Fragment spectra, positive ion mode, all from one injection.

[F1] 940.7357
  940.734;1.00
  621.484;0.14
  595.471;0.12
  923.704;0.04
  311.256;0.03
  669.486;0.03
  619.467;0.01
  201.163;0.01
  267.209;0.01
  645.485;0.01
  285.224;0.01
Composition C61H98NO6+; not identified further. Class: Glycerolipids. (p = 0.99). Eluted at 576 s.
Peak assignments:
  201.163 C15H21+
  311.256 C19H35O3+
  595.471 C39H63O4+
  621.484 C41H65O4+
  669.486 C45H65O4+
  940.734 precursor

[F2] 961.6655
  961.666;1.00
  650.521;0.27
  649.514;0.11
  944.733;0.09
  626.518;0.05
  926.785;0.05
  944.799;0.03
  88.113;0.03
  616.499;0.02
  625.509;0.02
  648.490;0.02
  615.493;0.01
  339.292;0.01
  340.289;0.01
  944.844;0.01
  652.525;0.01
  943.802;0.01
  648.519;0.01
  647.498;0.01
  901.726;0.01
Ion formula probably C61H94KO6+. Eluted at 577 s.
Peak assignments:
  625.509 C43H70K+
  626.518 C43H71K+•
  961.666 precursor

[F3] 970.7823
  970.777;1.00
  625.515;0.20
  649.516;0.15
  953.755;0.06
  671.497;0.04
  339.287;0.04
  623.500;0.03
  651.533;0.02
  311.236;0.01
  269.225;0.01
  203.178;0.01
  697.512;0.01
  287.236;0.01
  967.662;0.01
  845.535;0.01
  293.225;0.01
Tentative: TG 60:11 (C63H100O6, [M+NH4]+). Only the total of carbons and double bonds is known. (triacylglycerol). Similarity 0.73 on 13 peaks. Eluted at 605 s.
Peak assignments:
  203.178 C15H23+
  269.225 C20H29+
  287.236 C20H31O+
  293.225 C22H29+
  311.236 C22H31O+
  339.287 C21H39O3+
  649.516 C43H69O4+
  651.533 C43H71O4+
  953.755 C63H101O6+ loss of NH3
  970.777 precursor

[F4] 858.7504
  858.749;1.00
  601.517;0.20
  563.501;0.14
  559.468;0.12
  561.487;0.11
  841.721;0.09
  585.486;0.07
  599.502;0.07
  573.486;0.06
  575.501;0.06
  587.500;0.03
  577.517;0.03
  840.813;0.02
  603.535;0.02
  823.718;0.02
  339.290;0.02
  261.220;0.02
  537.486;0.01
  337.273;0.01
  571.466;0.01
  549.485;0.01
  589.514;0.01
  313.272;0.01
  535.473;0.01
Composition C54H100NO6+; not identified further. Class: Glycerolipids. (p = 1.00). Eluted at 606 s.
Peak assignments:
  261.220 C18H29O+
  313.272 C19H37O3+
  337.273 C21H37O3+
  339.290 C21H39O3+
  537.486 C34H65O4+
  549.485 C35H65O4+
  561.487 C36H65O4+
  563.501 C36H67O4+
  573.486 C37H65O4+
  575.501 C37H67O4+
  577.517 C37H69O4+
  585.486 C38H65O4+
  587.500 C38H67O4+
  599.502 C39H67O4+
  601.517 C39H69O4+
  603.535 C39H71O4+
  823.718 C54H95O5+ loss of H2O + NH3
  858.749 precursor

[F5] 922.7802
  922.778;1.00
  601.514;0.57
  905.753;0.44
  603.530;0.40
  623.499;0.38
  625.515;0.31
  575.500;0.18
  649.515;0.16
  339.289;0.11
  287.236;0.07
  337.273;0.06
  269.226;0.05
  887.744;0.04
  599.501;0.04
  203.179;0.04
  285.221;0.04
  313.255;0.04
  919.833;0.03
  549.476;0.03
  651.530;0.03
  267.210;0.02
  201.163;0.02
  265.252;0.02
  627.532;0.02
The ion is best explained as C59H104NO6+. Eluted at 610 s.
Peak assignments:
  203.179 C15H23+
  269.226 C20H29+
  285.221 C20H29O+
  287.236 C20H31O+
  313.255 C22H33O+
  337.273 C21H37O3+
  339.289 C21H39O3+
  575.500 C37H67O4+
  599.501 C39H67O4+
  649.515 C43H69O4+
  887.744 C59H99O5+ loss of H2O + NH3
  922.778 precursor

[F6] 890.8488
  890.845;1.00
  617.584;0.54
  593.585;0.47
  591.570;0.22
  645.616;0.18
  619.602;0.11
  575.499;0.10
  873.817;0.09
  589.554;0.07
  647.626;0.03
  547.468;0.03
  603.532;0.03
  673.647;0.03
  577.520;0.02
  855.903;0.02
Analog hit: TG 58:2 | [M+NH4]+ | delta -70.0419 | -C4H6O. Ion C57H112NO5+, neutral C57H108O5. The link is tentative. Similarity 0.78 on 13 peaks. Eluted at 673 s.
Peak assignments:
  577.520 C37H69O4+
  589.554 C39H73O3+
  591.570 C39H75O3+
  593.585 C39H77O3+
  617.584 C41H77O3+
  619.602 C41H79O3+
  645.616 C43H81O3+
  890.845 precursor

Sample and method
Sample origin: Homo sapiens
This injection: material: plasma; clinical group: scleroderma, low risk of PAH; method: reversed-phase LC-MS, positive mode, QTOF; treatment: rest
Data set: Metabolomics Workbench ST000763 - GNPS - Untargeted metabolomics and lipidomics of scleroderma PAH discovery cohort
